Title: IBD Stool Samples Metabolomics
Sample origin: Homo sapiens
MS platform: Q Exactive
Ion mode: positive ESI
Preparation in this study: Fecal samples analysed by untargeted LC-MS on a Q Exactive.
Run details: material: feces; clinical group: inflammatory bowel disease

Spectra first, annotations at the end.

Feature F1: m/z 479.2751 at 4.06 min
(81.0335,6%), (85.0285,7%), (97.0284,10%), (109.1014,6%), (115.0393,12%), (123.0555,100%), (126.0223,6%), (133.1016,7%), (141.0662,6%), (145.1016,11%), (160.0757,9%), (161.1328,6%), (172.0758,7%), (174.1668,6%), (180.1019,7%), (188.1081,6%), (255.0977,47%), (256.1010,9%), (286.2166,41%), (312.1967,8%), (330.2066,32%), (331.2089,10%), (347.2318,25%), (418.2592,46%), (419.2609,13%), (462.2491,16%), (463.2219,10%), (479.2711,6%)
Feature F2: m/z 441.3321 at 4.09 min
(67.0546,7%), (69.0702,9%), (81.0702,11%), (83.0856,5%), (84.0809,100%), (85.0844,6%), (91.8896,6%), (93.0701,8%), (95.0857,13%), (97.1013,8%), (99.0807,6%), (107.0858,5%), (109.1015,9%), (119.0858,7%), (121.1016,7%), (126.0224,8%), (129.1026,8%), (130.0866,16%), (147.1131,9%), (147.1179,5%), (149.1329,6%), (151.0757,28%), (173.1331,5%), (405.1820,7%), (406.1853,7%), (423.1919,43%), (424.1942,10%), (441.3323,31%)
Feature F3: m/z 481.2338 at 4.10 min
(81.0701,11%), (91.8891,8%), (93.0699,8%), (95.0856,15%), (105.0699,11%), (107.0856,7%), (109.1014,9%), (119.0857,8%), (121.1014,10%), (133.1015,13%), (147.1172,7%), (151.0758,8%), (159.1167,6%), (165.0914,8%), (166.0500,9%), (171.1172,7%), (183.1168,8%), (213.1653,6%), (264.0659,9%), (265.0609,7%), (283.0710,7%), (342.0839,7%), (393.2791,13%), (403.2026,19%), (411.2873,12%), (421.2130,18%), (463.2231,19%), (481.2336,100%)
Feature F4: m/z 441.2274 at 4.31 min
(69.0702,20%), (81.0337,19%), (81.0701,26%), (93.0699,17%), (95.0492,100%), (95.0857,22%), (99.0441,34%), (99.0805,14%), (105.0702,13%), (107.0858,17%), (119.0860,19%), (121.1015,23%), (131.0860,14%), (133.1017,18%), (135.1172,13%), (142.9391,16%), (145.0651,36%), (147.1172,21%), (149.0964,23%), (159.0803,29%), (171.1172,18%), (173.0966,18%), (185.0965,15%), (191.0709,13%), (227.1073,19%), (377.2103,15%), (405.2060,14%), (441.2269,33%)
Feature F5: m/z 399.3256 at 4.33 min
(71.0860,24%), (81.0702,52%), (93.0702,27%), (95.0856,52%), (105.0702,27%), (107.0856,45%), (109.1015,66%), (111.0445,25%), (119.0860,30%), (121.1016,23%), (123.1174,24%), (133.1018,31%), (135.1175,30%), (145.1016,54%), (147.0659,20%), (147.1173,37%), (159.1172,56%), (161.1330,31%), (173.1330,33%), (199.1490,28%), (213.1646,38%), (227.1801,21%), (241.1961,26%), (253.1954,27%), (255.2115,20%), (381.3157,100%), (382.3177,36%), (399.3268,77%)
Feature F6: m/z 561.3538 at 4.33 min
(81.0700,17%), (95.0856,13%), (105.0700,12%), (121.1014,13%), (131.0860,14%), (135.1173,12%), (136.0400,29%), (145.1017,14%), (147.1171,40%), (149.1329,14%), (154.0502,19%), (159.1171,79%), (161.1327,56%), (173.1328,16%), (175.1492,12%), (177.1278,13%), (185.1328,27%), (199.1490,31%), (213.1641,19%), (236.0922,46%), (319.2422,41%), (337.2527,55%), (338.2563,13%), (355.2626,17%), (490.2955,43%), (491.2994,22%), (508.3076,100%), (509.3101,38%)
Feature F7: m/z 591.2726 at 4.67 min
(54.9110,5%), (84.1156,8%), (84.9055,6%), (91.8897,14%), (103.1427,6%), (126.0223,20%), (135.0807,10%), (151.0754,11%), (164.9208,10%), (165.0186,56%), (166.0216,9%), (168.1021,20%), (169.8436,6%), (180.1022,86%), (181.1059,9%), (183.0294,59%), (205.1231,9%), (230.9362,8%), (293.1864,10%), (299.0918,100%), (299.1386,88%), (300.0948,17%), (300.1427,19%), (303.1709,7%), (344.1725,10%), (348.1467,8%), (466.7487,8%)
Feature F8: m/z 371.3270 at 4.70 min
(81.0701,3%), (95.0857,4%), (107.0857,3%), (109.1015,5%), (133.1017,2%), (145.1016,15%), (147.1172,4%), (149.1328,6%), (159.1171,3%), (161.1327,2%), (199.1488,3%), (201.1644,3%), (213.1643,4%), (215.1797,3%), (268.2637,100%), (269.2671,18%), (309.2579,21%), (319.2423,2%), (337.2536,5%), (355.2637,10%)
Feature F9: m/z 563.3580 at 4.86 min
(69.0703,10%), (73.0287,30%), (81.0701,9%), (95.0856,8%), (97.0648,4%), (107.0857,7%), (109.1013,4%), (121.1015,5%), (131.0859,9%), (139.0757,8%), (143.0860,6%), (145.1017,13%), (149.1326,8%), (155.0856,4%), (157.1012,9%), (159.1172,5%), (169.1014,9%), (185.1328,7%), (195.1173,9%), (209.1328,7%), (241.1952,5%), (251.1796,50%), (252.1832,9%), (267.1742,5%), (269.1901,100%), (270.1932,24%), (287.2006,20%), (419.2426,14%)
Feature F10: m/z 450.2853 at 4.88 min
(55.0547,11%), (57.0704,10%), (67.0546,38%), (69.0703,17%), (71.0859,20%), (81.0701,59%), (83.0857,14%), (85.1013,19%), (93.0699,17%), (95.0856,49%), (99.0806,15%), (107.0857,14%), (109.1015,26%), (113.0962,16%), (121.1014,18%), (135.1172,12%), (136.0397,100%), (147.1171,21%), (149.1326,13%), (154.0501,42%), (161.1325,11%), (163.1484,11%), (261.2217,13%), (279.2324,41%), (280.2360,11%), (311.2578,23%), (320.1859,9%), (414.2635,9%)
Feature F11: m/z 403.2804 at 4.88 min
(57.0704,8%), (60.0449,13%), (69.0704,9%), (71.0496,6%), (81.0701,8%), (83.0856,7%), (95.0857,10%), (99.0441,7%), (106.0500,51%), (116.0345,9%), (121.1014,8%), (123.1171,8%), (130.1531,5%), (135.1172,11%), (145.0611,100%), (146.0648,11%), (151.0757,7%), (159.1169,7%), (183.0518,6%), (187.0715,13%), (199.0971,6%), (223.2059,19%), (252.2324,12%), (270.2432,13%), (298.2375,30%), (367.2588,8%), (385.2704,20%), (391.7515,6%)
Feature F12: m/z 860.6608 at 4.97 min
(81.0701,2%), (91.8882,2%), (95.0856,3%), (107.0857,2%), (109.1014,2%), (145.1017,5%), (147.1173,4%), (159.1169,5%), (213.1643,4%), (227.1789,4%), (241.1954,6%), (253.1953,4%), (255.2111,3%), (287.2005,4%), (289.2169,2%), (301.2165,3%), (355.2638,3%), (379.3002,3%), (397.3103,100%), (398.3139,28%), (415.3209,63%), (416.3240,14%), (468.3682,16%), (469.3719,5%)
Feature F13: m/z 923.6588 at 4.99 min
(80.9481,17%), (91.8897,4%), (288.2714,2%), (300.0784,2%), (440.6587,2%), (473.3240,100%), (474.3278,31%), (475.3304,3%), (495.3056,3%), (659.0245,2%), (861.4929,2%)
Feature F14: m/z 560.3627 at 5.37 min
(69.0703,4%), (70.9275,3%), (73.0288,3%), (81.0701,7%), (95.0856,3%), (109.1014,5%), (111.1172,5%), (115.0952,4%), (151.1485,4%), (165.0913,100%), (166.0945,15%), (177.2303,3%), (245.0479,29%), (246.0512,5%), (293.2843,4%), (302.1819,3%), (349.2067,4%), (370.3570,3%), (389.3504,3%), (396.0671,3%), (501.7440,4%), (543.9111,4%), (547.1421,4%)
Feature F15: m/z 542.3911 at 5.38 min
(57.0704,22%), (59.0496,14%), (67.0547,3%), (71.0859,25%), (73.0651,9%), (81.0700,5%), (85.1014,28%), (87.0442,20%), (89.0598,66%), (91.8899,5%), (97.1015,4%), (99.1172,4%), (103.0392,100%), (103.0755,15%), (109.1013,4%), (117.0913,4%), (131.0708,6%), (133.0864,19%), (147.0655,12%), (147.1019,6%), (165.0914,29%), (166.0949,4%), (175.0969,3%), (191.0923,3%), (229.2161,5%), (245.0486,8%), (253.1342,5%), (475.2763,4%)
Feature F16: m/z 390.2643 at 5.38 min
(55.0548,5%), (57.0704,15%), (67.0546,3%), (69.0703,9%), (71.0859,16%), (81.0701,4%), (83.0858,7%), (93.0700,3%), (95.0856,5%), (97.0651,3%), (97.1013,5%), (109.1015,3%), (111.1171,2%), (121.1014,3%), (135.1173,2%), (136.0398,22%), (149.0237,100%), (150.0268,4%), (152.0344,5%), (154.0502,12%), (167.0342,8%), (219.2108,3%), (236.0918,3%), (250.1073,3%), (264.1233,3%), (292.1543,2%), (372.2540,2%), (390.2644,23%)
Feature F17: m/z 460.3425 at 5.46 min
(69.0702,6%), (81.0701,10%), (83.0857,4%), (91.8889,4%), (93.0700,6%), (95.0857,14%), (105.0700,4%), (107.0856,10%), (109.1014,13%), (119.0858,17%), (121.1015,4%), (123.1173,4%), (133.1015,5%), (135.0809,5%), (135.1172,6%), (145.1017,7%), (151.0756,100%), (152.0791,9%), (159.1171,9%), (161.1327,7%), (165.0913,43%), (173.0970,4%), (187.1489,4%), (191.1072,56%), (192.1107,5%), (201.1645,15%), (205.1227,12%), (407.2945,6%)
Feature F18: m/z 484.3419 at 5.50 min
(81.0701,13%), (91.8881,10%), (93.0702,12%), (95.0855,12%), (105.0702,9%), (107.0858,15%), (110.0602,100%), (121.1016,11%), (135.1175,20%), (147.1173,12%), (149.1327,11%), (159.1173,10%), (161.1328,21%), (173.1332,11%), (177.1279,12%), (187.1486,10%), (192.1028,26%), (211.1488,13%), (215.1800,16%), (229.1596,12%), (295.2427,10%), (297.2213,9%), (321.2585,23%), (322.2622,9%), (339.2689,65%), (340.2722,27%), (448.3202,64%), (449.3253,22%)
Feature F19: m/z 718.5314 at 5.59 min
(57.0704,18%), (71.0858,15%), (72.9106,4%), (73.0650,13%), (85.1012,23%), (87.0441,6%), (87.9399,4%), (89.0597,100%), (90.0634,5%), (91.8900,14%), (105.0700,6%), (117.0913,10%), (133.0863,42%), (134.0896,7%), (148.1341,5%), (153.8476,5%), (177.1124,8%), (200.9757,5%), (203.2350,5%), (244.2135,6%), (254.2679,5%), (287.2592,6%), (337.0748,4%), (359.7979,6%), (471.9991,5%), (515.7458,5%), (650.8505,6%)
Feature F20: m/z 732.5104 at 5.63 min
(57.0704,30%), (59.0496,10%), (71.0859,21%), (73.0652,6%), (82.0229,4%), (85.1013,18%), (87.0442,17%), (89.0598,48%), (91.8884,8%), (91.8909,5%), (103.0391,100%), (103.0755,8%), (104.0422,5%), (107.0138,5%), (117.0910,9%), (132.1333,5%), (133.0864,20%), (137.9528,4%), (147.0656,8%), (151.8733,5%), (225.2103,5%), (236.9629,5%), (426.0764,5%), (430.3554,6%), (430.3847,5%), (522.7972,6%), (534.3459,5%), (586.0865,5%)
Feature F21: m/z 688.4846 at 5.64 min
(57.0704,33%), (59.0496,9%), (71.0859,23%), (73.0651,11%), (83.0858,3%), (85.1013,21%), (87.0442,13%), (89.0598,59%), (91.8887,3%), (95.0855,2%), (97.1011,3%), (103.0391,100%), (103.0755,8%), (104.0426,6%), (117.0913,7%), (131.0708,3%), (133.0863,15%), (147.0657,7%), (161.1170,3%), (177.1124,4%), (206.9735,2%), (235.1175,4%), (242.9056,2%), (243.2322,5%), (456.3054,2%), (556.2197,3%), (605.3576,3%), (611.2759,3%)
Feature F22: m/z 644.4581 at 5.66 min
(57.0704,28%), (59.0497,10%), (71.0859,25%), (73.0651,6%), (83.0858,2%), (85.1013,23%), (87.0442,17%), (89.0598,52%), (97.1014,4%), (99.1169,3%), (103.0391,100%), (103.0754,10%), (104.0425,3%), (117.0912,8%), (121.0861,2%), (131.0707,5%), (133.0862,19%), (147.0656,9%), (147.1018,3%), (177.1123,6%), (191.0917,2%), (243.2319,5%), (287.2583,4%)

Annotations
F1 (479.2751): The ion is C25H39N2O7+. (p = 0.92).
Assigned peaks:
m/z 81.0335 C5H5O+
m/z 85.0285 C4H5O2+
m/z 97.0284 C5H5O2+
m/z 109.1014 C8H13+
m/z 115.0393 C5H7O3+
m/z 123.0555 C6H7N2O+
m/z 133.1016 C10H13+
m/z 141.0662 C6H9N2O2+
m/z 145.1016 C11H13+
m/z 160.0757 C10H10NO+
m/z 161.1328 C12H17+
m/z 172.0758 C11H10NO+
m/z 180.1019 C10H14NO2+
m/z 188.1081 C12H14NO+
m/z 255.0977 C11H15N2O5+
m/z 286.2166 C19H28NO+
m/z 312.1967 C20H26NO2+
m/z 330.2066 C20H28NO3+
m/z 418.2592 C24H36NO5+ (loss of CH3NO2)
m/z 462.2491 C25H36NO7+ (loss of NH3)
m/z 479.2711 precursor
F2 (441.3321): C24H45N2O5+; most likely C24H44N2O5 as [M+H]+. No structure assigned. Class: Carboxylic acids and derivatives.
Assigned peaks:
m/z 67.0546 C5H7+
m/z 69.0702 C5H9+
m/z 81.0702 C6H9+
m/z 83.0856 C6H11+
m/z 84.0809 C5H10N+
m/z 93.0701 C7H9+
m/z 95.0857 C7H11+
m/z 97.1013 C7H13+
m/z 99.0807 C6H11O+
m/z 107.0858 C8H11+
m/z 109.1015 C8H13+
m/z 119.0858 C9H11+
m/z 121.1016 C9H13+
m/z 129.1026 C6H13N2O+
m/z 130.0866 C6H12NO2+
m/z 147.1131 C6H15N2O2+
m/z 147.1179 C11H15+
m/z 149.1329 C11H17+
m/z 151.0757 C9H11O2+
m/z 173.1331 C13H17+
m/z 441.3323 precursor
F3 (481.2338): Level 4: C27H33N2O6+.
Assigned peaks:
m/z 81.0701 C6H9+
m/z 93.0699 C7H9+
m/z 95.0856 C7H11+
m/z 105.0699 C8H9+
m/z 107.0856 C8H11+
m/z 109.1014 C8H13+
m/z 119.0857 C9H11+
m/z 121.1014 C9H13+
m/z 133.1015 C10H13+
m/z 147.1172 C11H15+
m/z 151.0758 C9H11O2+
m/z 159.1167 C12H15+
m/z 165.0914 C10H13O2+
m/z 166.0500 C8H8NO3+
m/z 171.1172 C13H15+
m/z 183.1168 C14H15+
m/z 264.0659 C16H10NO3+
m/z 265.0609 C15H9N2O3+
m/z 283.0710 C15H11N2O4+
m/z 342.0839 C17H14N2O6+•
m/z 403.2026 C25H27N2O3+ (loss of C2H6O3)
m/z 421.2130 C25H29N2O4+ (loss of C2H4O2)
m/z 463.2231 C27H31N2O5+ (loss of H2O)
m/z 481.2336 precursor
F4 (441.2274): The ion is C26H33O6+.
Assigned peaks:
m/z 69.0702 C5H9+
m/z 81.0337 C5H5O+
m/z 81.0701 C6H9+
m/z 93.0699 C7H9+
m/z 95.0492 C6H7O+
m/z 95.0857 C7H11+
m/z 99.0441 C5H7O2+
m/z 99.0805 C6H11O+
m/z 105.0702 C8H9+
m/z 107.0858 C8H11+
m/z 119.0860 C9H11+
m/z 121.1015 C9H13+
m/z 131.0860 C10H11+
m/z 133.1017 C10H13+
m/z 135.1172 C10H15+
m/z 145.0651 C10H9O+
m/z 147.1172 C11H15+
m/z 149.0964 C10H13O+
m/z 159.0803 C11H11O+
m/z 171.1172 C13H15+
m/z 173.0966 C12H13O+
m/z 185.0965 C13H13O+
m/z 191.0709 C11H11O3+
m/z 227.1073 C15H15O2+
m/z 377.2103 C25H29O3+ (loss of CH2O2 + H2O)
m/z 405.2060 C26H29O4+ (loss of 2 H2O)
m/z 441.2269 precursor
F5 (399.3256): The ion is C27H43O2+. Class: Steroids and steroid derivatives. (p = 1.00).
Assigned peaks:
m/z 71.0860 C5H11+
m/z 81.0702 C6H9+
m/z 93.0702 C7H9+
m/z 95.0856 C7H11+
m/z 105.0702 C8H9+
m/z 107.0856 C8H11+
m/z 109.1015 C8H13+
m/z 111.0445 C6H7O2+
m/z 119.0860 C9H11+
m/z 121.1016 C9H13+
m/z 123.1174 C9H15+
m/z 133.1018 C10H13+
m/z 135.1175 C10H15+
m/z 145.1016 C11H13+
m/z 147.1173 C11H15+
m/z 159.1172 C12H15+
m/z 161.1330 C12H17+
m/z 173.1330 C13H17+
m/z 199.1490 C15H19+
m/z 213.1646 C16H21+
m/z 227.1801 C17H23+
m/z 241.1961 C18H25+
m/z 253.1954 C19H25+
m/z 255.2115 C19H27+
m/z 381.3157 C27H41O+ (loss of H2O)
m/z 399.3268 precursor
F6 (561.3538): C31H49N2O7+; most likely C31H45NO7 as [M+NH4]+. No structure assigned. Class: Steroids and steroid derivatives.
Assigned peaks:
m/z 81.0700 C6H9+
m/z 95.0856 C7H11+
m/z 105.0700 C8H9+
m/z 121.1014 C9H13+
m/z 131.0860 C10H11+
m/z 135.1173 C10H15+
m/z 136.0400 C7H6NO2+
m/z 145.1017 C11H13+
m/z 147.1171 C11H15+
m/z 149.1329 C11H17+
m/z 154.0502 C7H8NO3+
m/z 159.1171 C12H15+
m/z 161.1327 C12H17+
m/z 173.1328 C13H17+
m/z 175.1492 C13H19+
m/z 177.1278 C12H17O+
m/z 185.1328 C14H17+
m/z 199.1490 C15H19+
m/z 213.1641 C16H21+
m/z 236.0922 C12H14NO4+
m/z 319.2422 C24H31+
m/z 337.2527 C24H33O+
m/z 355.2626 C24H35O2+
m/z 490.2955 C31H40NO4+ (loss of H9NO3)
m/z 508.3076 C31H42NO5+ (loss of 2 H2O + NH3)
Structure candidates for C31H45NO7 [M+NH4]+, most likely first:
CC(CCC(=O)Nc1ccc(O)c(C(=O)O)c1)C1CCC2C3C(O)CC4CC(O)CCC4(C)C3CC(O)C12C (in silico) 15%
none of these 85%
F7 (591.2726): Unassigned.
F8 (371.3270): The ion is C21H43N2O3+. (p = 0.98).
Assigned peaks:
m/z 95.0857 C7H11+
m/z 109.1015 C8H13+
m/z 145.1016 C11H13+
m/z 149.1328 C11H17+
m/z 268.2637 C17H34NO+
F9 (563.3580): C32H51O8+; most likely C32H50O8 as [M+H]+. No structure assigned. Class: Steroids and steroid derivatives.
Assigned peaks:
m/z 69.0703 C5H9+
m/z 73.0287 C3H5O2+
m/z 81.0701 C6H9+
m/z 95.0856 C7H11+
m/z 97.0648 C6H9O+
m/z 107.0857 C8H11+
m/z 109.1013 C8H13+
m/z 121.1015 C9H13+
m/z 131.0859 C10H11+
m/z 139.0757 C8H11O2+
m/z 143.0860 C11H11+
m/z 145.1017 C11H13+
m/z 149.1326 C11H17+
m/z 155.0856 C12H11+
m/z 157.1012 C12H13+
m/z 159.1172 C12H15+
m/z 169.1014 C13H13+
m/z 185.1328 C14H17+
m/z 195.1173 C15H15+
m/z 209.1328 C16H17+
m/z 241.1952 C18H25+
m/z 251.1796 C19H23+
m/z 267.1742 C19H23O+
m/z 269.1901 C19H25O+
m/z 287.2006 C19H27O2+
m/z 419.2426 C24H35O6+
Structure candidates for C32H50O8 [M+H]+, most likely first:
CC1CCC2(OC1)OC1CC3C4CC=C5CC(O)CC(OC6OCC(O)C(O)C6O)C5(C)C4CCC3(C)C1C2C (in silico) 7%
CC1CCC2(OC1)OC1CC3C4CC=C5CC(OC6OCC(O)C(O)C6O)CC(O)C5(C)C4CCC3(C)C1C2C (in silico) 3%
none of these 90%
F10 (450.2853): C25H40NO6+; most likely C25H39NO6 as [M+H]+. No structure assigned.
Assigned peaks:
m/z 55.0547 C4H7+
m/z 57.0704 C4H9+
m/z 67.0546 C5H7+
m/z 69.0703 C5H9+
m/z 71.0859 C5H11+
m/z 81.0701 C6H9+
m/z 83.0857 C6H11+
m/z 85.1013 C6H13+
m/z 93.0699 C7H9+
m/z 95.0856 C7H11+
m/z 99.0806 C6H11O+
m/z 107.0857 C8H11+
m/z 109.1015 C8H13+
m/z 113.0962 C7H13O+
m/z 121.1014 C9H13+
m/z 135.1172 C10H15+
m/z 136.0397 C7H6NO2+
m/z 147.1171 C11H15+
m/z 149.1326 C11H17+
m/z 154.0501 C7H8NO3+
m/z 161.1325 C12H17+
m/z 163.1484 C12H19+
m/z 261.2217 C18H29O+
m/z 279.2324 C18H31O2+
m/z 311.2578 C19H35O3+
m/z 320.1859 C18H26NO4+
m/z 414.2635 C25H36NO4+ (loss of 2 H2O)
F11 (403.2804): C20H39N2O6+; most likely C20H38N2O6 as [M+H]+. No structure assigned. Class: Carboxylic acids and derivatives. (p = 0.96).
Assigned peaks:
m/z 57.0704 C4H9+
m/z 60.0449 C2H6NO+
m/z 69.0704 C5H9+
m/z 71.0496 C4H7O+
m/z 81.0701 C6H9+
m/z 83.0856 C6H11+
m/z 95.0857 C7H11+
m/z 99.0441 C5H7O2+
m/z 106.0500 C3H8NO3+
m/z 116.0345 C4H6NO3+
m/z 121.1014 C9H13+
m/z 123.1171 C9H15+
m/z 135.1172 C10H15+
m/z 145.0611 C5H9N2O3+
m/z 151.0757 C9H11O2+
m/z 159.1169 C12H15+
m/z 187.0715 C7H11N2O4+
m/z 199.0971 C10H15O4+
m/z 223.2059 C15H27O+
m/z 252.2324 C16H30NO+
m/z 270.2432 C16H32NO2+
m/z 298.2375 C17H32NO3+
m/z 367.2588 C20H35N2O4+ (loss of 2 H2O)
m/z 385.2704 C20H37N2O5+ (loss of H2O)
Structure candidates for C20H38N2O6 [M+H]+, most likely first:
CC(C)CCCCCCCCCC(O)CC(=O)NCC(=O)NC(CO)C(=O)O (in silico) 12%
CCCCCCCCCCCCC(O)CC(=O)NCC(=O)NC(CO)C(=O)O (in silico) 6%
none of these 82%
F12 (860.6608): No confident match or formula.
F13 (923.6588): The ion is C54H92NaO10+. Class: Steroids and steroid derivatives.
Assigned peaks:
m/z 473.3240 C27H46NaO5+
F14 (560.3627): C29H54NO7S+; most likely C29H50O7S as [M+NH4]+. No structure assigned. Class: Prenol lipids.
Assigned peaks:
m/z 81.0701 C6H9+
m/z 109.1014 C8H13+
m/z 111.1172 C8H15+
m/z 151.1485 C11H19+
m/z 165.0913 C10H13O2+
m/z 245.0479 C10H13O5S+
m/z 293.2843 C20H37O+
F15 (542.3911): C26H56NO10+; most likely C26H52O10 as [M+NH4]+. No structure assigned. Class: Carboxylic acids and derivatives. (p = 0.96).
Assigned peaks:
m/z 57.0704 C4H9+
m/z 59.0496 C3H7O+
m/z 71.0859 C5H11+
m/z 73.0651 C4H9O+
m/z 81.0700 C6H9+
m/z 85.1014 C6H13+
m/z 87.0442 C4H7O2+
m/z 89.0598 C4H9O2+
m/z 103.0392 C4H7O3+
m/z 103.0755 C5H11O2+
m/z 117.0913 C6H13O2+
m/z 131.0708 C6H11O3+
m/z 133.0864 C6H13O3+
m/z 147.0655 C6H11O4+
m/z 147.1019 C7H15O3+
m/z 165.0914 C10H13O2+
m/z 229.2161 C14H29O2+
Structure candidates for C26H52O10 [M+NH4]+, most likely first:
CCCCCCCCCCOCCOCCOCCOCCOCCOCCOCCOCC(=O)O 50%
CCCCCCOCCOCCOCCOCCOCCOCCOCCOCC(=O)OC(C)(C)C 18%
none of these 32%
F16 (390.2643): The ion is C23H36NO4+. Class: Benzene and substituted derivatives.
Assigned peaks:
m/z 55.0548 C4H7+
m/z 57.0704 C4H9+
m/z 69.0703 C5H9+
m/z 71.0859 C5H11+
m/z 81.0701 C6H9+
m/z 83.0858 C6H11+
m/z 95.0856 C7H11+
m/z 97.1013 C7H13+
m/z 136.0398 C7H6NO2+
m/z 149.0237 C8H5O3+
m/z 152.0344 C7H6NO3+
m/z 154.0502 C7H8NO3+
m/z 167.0342 C8H7O4+
m/z 390.2644 precursor
F17 (460.3425): The ion is C28H46NO4+. Class: Prenol lipids.
Assigned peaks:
m/z 69.0702 C5H9+
m/z 81.0701 C6H9+
m/z 93.0700 C7H9+
m/z 95.0857 C7H11+
m/z 107.0856 C8H11+
m/z 109.1014 C8H13+
m/z 119.0858 C9H11+
m/z 121.1015 C9H13+
m/z 123.1173 C9H15+
m/z 133.1015 C10H13+
m/z 135.0809 C9H11O+
m/z 135.1172 C10H15+
m/z 145.1017 C11H13+
m/z 151.0756 C9H11O2+
m/z 159.1171 C12H15+
m/z 161.1327 C12H17+
m/z 165.0913 C10H13O2+
m/z 187.1489 C14H19+
m/z 191.1072 C12H15O2+
m/z 201.1645 C15H21+
m/z 205.1227 C13H17O2+
m/z 407.2945 C28H39O2+ (loss of 2 H2O + NH3)
F18 (484.3419): C30H46NO4+; most likely C30H45NO4 as [M+H]+. No structure assigned. Class: Steroids and steroid derivatives.
Assigned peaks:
m/z 81.0701 C6H9+
m/z 93.0702 C7H9+
m/z 95.0855 C7H11+
m/z 105.0702 C8H9+
m/z 107.0858 C8H11+
m/z 110.0602 C6H8NO+
m/z 121.1016 C9H13+
m/z 135.1175 C10H15+
m/z 147.1173 C11H15+
m/z 149.1327 C11H17+
m/z 159.1173 C12H15+
m/z 161.1328 C12H17+
m/z 173.1332 C13H17+
m/z 177.1279 C12H17O+
m/z 187.1486 C14H19+
m/z 192.1028 C11H14NO2+
m/z 211.1488 C16H19+
m/z 215.1800 C16H23+
m/z 229.1596 C16H21O+
m/z 295.2427 C22H31+
m/z 297.2213 C21H29O+
m/z 321.2585 C24H33+
m/z 339.2689 C24H35O+
m/z 448.3202 C30H42NO2+ (loss of 2 H2O)
Structure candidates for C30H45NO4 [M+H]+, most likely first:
CC(CCC(=O)Nc1ccccc1O)C1CCC2C3CCC4CC(O)CCC4(C)C3CC(O)C12C (in silico) 13%
none of these 87%
F19 (718.5314): C35H76NO13+; most likely C35H72O13 as [M+NH4]+. No structure assigned. Class: Organooxygen compounds.
Assigned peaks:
m/z 57.0704 C4H9+
m/z 71.0858 C5H11+
m/z 73.0650 C4H9O+
m/z 85.1012 C6H13+
m/z 87.0441 C4H7O2+
m/z 89.0597 C4H9O2+
m/z 105.0700 C8H9+
m/z 117.0913 C6H13O2+
m/z 133.0863 C6H13O3+
m/z 177.1124 C8H17O4+
m/z 287.2592 C17H35O3+
Structure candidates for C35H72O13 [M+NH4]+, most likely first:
CCCCCCCCCCCOCCOCCOCCOCCOCCOCCOCCOCCOCCOCCOCCOCCO 48%
none of these 52%
F20 (732.5104): C35H74NO14+; most likely C35H70O14 as [M+NH4]+. No structure assigned. Class: Carboxylic acids and derivatives. (p = 0.97).
Assigned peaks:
m/z 57.0704 C4H9+
m/z 59.0496 C3H7O+
m/z 71.0859 C5H11+
m/z 73.0652 C4H9O+
m/z 85.1013 C6H13+
m/z 87.0442 C4H7O2+
m/z 89.0598 C4H9O2+
m/z 103.0391 C4H7O3+
m/z 103.0755 C5H11O2+
m/z 117.0910 C6H13O2+
m/z 133.0864 C6H13O3+
m/z 147.0656 C6H11O4+
Structure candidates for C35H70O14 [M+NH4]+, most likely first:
CCCCCCCCCCCOCCOCCOCCOCCOCCOCCOCCOCCOCCOCCOCCOCC(=O)O (in silico) 16%
CCCCCCCOCCOCCOCCOCCOCCOCCOCCOCCOCCOCCOCCOCC(=O)OC(C)(C)C 5%
CCCCCCCCCCOCCOCCOCCOCCOCCOCCOCCOCCOCCOCCOCCOCC(=O)OC 4%
none of these 75%
F21 (688.4846): C33H70NO13+; most likely C33H66O13 as [M+NH4]+. No structure assigned. Class: Carboxylic acids and derivatives. (p = 0.99).
Assigned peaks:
m/z 57.0704 C4H9+
m/z 59.0496 C3H7O+
m/z 71.0859 C5H11+
m/z 73.0651 C4H9O+
m/z 85.1013 C6H13+
m/z 87.0442 C4H7O2+
m/z 89.0598 C4H9O2+
m/z 103.0391 C4H7O3+
m/z 103.0755 C5H11O2+
m/z 117.0913 C6H13O2+
m/z 133.0863 C6H13O3+
m/z 147.0657 C6H11O4+
m/z 177.1124 C8H17O4+
m/z 235.1175 C10H19O6+
m/z 243.2322 C15H31O2+
Structure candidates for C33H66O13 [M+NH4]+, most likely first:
CCCCCCCCCCCOCCOCCOCCOCCOCCOCCOCCOCCOCCOCCOCC(=O)O (in silico) 19%
none of these 81%
F22 (644.4581): C31H66NO12+; most likely C31H62O12 as [M+NH4]+. No structure assigned. Class: Carboxylic acids and derivatives. (p = 0.99).
Assigned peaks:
m/z 57.0704 C4H9+
m/z 59.0497 C3H7O+
m/z 71.0859 C5H11+
m/z 73.0651 C4H9O+
m/z 85.1013 C6H13+
m/z 87.0442 C4H7O2+
m/z 89.0598 C4H9O2+
m/z 97.1014 C7H13+
m/z 103.0391 C4H7O3+
m/z 103.0754 C5H11O2+
m/z 117.0912 C6H13O2+
m/z 131.0707 C6H11O3+
m/z 133.0862 C6H13O3+
m/z 147.0656 C6H11O4+
m/z 177.1123 C8H17O4+
m/z 243.2319 C15H31O2+
Structure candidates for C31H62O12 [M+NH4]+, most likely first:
CCCCCCCCCCCOCCOCCOCCOCCOCCOCCOCCOCCOCCOCC(=O)O 49%
none of these 51%
